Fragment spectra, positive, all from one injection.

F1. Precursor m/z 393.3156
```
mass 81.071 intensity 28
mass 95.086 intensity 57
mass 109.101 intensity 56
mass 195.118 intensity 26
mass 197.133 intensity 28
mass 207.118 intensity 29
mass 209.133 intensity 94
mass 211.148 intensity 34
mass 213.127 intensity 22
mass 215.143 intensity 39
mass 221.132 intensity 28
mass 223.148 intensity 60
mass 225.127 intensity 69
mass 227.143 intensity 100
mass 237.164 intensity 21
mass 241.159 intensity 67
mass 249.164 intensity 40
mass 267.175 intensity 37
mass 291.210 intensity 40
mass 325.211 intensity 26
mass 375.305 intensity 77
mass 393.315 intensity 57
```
Ion formula probably C28H41O+. Confidence 0.80. Retention time: 8.6 min.
Annotated peaks: m/z 81.071 C6H9+ | m/z 95.086 C7H11+ | m/z 109.101 C8H13+ | m/z 195.118 C15H15+ | m/z 197.133 C15H17+ | m/z 207.118 C16H15+ | m/z 209.133 C16H17+ | m/z 211.148 C16H19+ | m/z 213.127 C15H17O+ | m/z 215.143 C15H19O+ | m/z 223.148 C17H19+ | m/z 225.127 C16H17O+ | m/z 227.143 C16H19O+ | m/z 237.164 C18H21+ | m/z 241.159 C17H21O+ | m/z 249.164 C19H21+ | m/z 267.175 C19H23O+ | m/z 375.305 C28H39+ loss of H2O | m/z 393.315 precursor

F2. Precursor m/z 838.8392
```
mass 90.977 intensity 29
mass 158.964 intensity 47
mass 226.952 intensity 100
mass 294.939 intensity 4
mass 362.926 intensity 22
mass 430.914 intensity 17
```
Unknown. Retention time: 11.9 min.

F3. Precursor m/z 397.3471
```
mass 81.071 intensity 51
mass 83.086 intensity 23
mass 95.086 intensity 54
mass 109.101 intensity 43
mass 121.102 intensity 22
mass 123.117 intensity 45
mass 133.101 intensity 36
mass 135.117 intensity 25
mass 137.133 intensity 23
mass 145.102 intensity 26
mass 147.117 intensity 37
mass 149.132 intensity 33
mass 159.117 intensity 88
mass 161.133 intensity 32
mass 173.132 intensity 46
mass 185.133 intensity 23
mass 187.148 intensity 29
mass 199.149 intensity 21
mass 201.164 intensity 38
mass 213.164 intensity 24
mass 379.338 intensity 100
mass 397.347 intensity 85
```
Composition C28H45O+; not identified further. Likely class: Steroids and steroid derivatives. Confidence 1.00. Retention time: 9.5 min.
Ranked candidates: CC(C)=C(C)CCC(C)C1CCC2C3=CC=C4CC(O)CCC4(C)C3CCC21C as [M+H]+, p=0.17 | CC(CCC(C)C(C)(C)O)C1CCC2C3=CC=C4CC(O)CCC4(C)C3CCC21C as [M+H-H2O]+, p=0.09 | other, p=0.74
Annotated peaks: m/z 81.071 C6H9+ | m/z 83.086 C6H11+ | m/z 95.086 C7H11+ | m/z 109.101 C8H13+ | m/z 121.102 C9H13+ | m/z 123.117 C9H15+ | m/z 133.101 C10H13+ | m/z 135.117 C10H15+ | m/z 137.133 C10H17+ | m/z 145.102 C11H13+ | m/z 147.117 C11H15+ | m/z 149.132 C11H17+ | m/z 159.117 C12H15+ | m/z 161.133 C12H17+ | m/z 173.132 C13H17+ | m/z 185.133 C14H17+ | m/z 187.148 C14H19+ | m/z 199.149 C15H19+ | m/z 201.164 C15H21+ | m/z 213.164 C16H21+ | m/z 379.338 C28H43+ loss of H2O | m/z 397.347 precursor

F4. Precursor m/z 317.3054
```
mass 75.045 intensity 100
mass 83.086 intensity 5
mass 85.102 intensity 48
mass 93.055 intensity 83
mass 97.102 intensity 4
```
[M+H]+ of MG O-16:0, C19H40O3. Confidence 0.95. Retention time: 9.1 min.
Annotated peaks: m/z 75.045 C3H7O2+ | m/z 83.086 C6H11+ | m/z 85.102 C6H13+ | m/z 93.055 C3H9O3+

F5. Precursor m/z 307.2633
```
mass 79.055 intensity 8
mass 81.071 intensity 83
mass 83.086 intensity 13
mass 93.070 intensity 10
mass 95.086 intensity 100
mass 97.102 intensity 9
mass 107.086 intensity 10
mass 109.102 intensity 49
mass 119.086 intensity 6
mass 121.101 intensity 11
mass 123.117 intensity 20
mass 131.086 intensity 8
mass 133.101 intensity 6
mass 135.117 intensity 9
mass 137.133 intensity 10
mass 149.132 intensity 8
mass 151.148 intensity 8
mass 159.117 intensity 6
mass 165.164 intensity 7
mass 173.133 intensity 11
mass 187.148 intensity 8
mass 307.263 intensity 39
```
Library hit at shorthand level: FA 20:3 | C20H34O2 | [M+H]+. Retention time: 8.9 min.
Annotated peaks: m/z 79.055 C6H7+ | m/z 81.071 C6H9+ | m/z 83.086 C6H11+ | m/z 93.070 C7H9+ | m/z 95.086 C7H11+ | m/z 97.102 C7H13+ | m/z 107.086 C8H11+ | m/z 109.102 C8H13+ | m/z 119.086 C9H11+ | m/z 121.101 C9H13+ | m/z 123.117 C9H15+ | m/z 131.086 C10H11+ | m/z 133.101 C10H13+ | m/z 135.117 C10H15+ | m/z 137.133 C10H17+ | m/z 149.132 C11H17+ | m/z 151.148 C11H19+ | m/z 159.117 C12H15+ | m/z 165.164 C12H21+ | m/z 307.263 precursor

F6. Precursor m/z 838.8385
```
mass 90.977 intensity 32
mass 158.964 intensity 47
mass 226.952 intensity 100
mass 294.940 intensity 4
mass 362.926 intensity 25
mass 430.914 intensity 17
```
Unknown. Retention time: 11.3 min.

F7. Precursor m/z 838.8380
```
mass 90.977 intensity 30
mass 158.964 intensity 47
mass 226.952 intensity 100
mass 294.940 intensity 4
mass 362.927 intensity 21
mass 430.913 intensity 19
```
No confident match or formula. Retention time: 10.9 min.

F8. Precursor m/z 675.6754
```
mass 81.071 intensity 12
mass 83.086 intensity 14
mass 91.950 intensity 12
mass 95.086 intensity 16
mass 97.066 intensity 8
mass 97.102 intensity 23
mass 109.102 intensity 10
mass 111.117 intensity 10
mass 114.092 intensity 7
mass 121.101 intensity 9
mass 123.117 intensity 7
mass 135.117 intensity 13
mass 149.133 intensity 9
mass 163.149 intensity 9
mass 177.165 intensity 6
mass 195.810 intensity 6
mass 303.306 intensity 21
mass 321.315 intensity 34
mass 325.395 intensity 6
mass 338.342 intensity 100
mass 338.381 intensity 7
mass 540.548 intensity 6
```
Composition C44H87N2O2+; not identified further. Confidence 0.99. Retention time: 10.5 min.
Annotated peaks: m/z 81.071 C6H9+ | m/z 83.086 C6H11+ | m/z 95.086 C7H11+ | m/z 97.066 C6H9O+ | m/z 97.102 C7H13+ | m/z 109.102 C8H13+ | m/z 111.117 C8H15+ | m/z 114.092 C6H12NO+ | m/z 121.101 C9H13+ | m/z 123.117 C9H15+ | m/z 135.117 C10H15+ | m/z 149.133 C11H17+ | m/z 163.149 C12H19+ | m/z 177.165 C13H21+ | m/z 303.306 C22H39+ | m/z 338.342 C22H44NO+

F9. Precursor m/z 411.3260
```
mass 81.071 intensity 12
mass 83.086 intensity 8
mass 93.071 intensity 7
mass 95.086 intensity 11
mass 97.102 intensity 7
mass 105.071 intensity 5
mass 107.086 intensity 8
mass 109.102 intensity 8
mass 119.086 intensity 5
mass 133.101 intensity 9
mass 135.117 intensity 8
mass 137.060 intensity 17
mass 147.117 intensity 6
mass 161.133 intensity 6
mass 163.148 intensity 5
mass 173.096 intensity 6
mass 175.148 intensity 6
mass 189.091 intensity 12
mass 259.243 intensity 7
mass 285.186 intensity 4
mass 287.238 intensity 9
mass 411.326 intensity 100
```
Composition C28H43O2+; not identified further. Confidence 0.99. Retention time: 10.0 min.
Annotated peaks: m/z 81.071 C6H9+ | m/z 83.086 C6H11+ | m/z 93.071 C7H9+ | m/z 95.086 C7H11+ | m/z 97.102 C7H13+ | m/z 105.071 C8H9+ | m/z 107.086 C8H11+ | m/z 109.102 C8H13+ | m/z 119.086 C9H11+ | m/z 133.101 C10H13+ | m/z 135.117 C10H15+ | m/z 137.060 C8H9O2+ | m/z 147.117 C11H15+ | m/z 161.133 C12H17+ | m/z 163.148 C12H19+ | m/z 173.096 C12H13O+ | m/z 175.148 C13H19+ | m/z 189.091 C12H13O2+ | m/z 259.243 C19H31+ | m/z 285.186 C19H25O2+ | m/z 287.238 C20H31O+ | m/z 411.326 precursor

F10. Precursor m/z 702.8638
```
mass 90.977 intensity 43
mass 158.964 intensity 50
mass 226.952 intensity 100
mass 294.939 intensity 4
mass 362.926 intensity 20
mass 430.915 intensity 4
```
Unknown. Retention time: 9.2 min.

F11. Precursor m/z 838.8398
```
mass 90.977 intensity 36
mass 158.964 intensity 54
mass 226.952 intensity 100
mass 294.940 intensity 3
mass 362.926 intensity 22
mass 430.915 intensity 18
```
Unknown. Retention time: 11.1 min.

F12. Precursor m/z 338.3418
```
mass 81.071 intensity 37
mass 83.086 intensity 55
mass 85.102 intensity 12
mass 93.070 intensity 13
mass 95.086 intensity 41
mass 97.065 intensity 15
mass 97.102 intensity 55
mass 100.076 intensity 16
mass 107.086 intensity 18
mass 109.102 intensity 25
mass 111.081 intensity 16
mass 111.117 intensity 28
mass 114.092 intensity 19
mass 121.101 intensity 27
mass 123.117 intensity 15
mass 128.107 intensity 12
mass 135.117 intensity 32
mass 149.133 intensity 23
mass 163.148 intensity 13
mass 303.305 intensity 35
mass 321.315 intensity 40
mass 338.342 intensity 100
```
Composition C22H44NO+; not identified further. Possibly formed in the source. Confidence 1.00. Retention time: 10.5 min.
Annotated peaks: m/z 81.071 C6H9+ | m/z 83.086 C6H11+ | m/z 85.102 C6H13+ | m/z 93.070 C7H9+ | m/z 95.086 C7H11+ | m/z 97.065 C6H9O+ | m/z 97.102 C7H13+ | m/z 100.076 C5H10NO+ | m/z 107.086 C8H11+ | m/z 109.102 C8H13+ | m/z 111.081 C7H11O+ | m/z 111.117 C8H15+ | m/z 114.092 C6H12NO+ | m/z 121.101 C9H13+ | m/z 123.117 C9H15+ | m/z 128.107 C7H14NO+ | m/z 135.117 C10H15+ | m/z 149.133 C11H17+ | m/z 163.148 C12H19+ | m/z 303.305 C22H39+ loss of H2O + NH3 | m/z 321.315 C22H41O+ loss of NH3 | m/z 338.342 precursor

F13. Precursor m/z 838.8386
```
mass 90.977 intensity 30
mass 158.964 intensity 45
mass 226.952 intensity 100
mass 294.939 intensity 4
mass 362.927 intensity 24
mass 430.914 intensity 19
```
Not annotated. Retention time: 10.4 min.

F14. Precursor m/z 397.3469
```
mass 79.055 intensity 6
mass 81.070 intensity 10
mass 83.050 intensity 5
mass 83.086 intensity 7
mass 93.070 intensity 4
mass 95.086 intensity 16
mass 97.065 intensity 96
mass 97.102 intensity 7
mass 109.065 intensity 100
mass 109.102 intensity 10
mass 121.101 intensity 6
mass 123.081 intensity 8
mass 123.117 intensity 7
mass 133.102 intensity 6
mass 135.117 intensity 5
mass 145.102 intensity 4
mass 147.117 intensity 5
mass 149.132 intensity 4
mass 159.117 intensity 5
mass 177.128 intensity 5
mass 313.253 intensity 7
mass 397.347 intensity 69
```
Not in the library, but it fragments like Brassicasterol (CC(C)C(C)C=CC(C)C1CCC2C3CC=C4CC(O)CCC4(C)C3CCC12C) offset by -2.0157 = -H2. Formula C28H44O, [M+H]+. Most simply two fewer hydrogens (one more ring or double bond), position undetermined. The formula is firmer than the structure. Retention time: 11.9 min.
Annotated peaks: m/z 79.055 C6H7+ | m/z 81.070 C6H9+ | m/z 83.050 C5H7O+ | m/z 83.086 C6H11+ | m/z 93.070 C7H9+ | m/z 95.086 C7H11+ | m/z 97.065 C6H9O+ | m/z 97.102 C7H13+ | m/z 109.065 C7H9O+ | m/z 121.101 C9H13+ | m/z 123.081 C8H11O+ | m/z 123.117 C9H15+ | m/z 133.102 C10H13+ | m/z 135.117 C10H15+ | m/z 145.102 C11H13+ | m/z 147.117 C11H15+ | m/z 149.132 C11H17+ | m/z 159.117 C12H15+ | m/z 177.128 C12H17O+ | m/z 397.347 precursor

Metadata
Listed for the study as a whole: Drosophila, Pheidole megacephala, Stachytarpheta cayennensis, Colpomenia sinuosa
Mass spectrometer: Q Exactive
Extract: methanol-water (4:1)
Material: insect
Method: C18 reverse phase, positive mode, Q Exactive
Latitude and longitude as deposited: 21.64 N, 158.07 W
Data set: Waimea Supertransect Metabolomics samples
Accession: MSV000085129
